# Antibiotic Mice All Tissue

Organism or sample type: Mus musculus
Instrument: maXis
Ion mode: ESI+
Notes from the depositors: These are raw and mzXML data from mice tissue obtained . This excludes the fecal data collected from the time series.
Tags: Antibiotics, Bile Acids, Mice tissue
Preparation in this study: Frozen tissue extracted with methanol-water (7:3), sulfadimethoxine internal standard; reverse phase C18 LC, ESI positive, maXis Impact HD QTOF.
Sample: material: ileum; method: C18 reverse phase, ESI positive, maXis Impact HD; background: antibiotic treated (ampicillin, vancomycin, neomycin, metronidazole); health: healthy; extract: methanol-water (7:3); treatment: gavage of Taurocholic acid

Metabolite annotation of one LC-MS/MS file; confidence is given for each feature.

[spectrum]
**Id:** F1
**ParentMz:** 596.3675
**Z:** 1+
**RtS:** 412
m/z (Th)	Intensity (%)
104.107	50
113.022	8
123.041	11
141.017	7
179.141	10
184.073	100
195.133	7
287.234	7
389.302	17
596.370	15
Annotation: Level 3: LPC 24:6 | C32H54NO7P | [M+H]+. The chain is known only by its carbons and double bonds.
Assigned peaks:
- 596.370 C32H55NO7P+ (precursor)
- 389.302 C25H41O3+
- 184.073 C5H15NO4P+
- 141.017 C6H5O4+
- 113.022 C5H5O3+
- 104.107 C5H14NO+

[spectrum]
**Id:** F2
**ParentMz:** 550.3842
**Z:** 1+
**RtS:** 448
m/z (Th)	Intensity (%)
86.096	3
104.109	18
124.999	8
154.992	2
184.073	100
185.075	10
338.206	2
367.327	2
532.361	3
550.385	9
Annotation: Lipid LPC 20:1 (C28H56NO7P, [M+H]+); chains and positions are not fixed. Confidence 0.98.
Assigned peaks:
- 550.385 C28H57NO7P+ (precursor)
- 184.073 C5H15NO4P+
- 124.999 C2H6O4P+

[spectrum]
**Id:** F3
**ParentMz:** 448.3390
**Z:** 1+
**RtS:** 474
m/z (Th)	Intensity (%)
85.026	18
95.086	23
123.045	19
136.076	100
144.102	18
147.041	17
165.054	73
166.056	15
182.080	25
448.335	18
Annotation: Ion formula C27H46NO4+; adduct and structure open. Confidence 1.00.
Assigned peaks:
- 182.080 C9H12NO3+
- 165.054 C9H9O3+
- 144.102 C7H14NO2+
- 136.076 C8H10NO+
- 123.045 C7H7O2+
- 95.086 C7H11+

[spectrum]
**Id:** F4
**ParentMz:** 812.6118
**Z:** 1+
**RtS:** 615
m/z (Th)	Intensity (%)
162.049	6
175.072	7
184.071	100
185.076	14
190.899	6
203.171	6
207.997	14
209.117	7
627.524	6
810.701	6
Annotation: Lipid: PC 38:3 (C46H86NO8P, [M+H]+).
Assigned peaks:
- 209.117 C12H17O3+
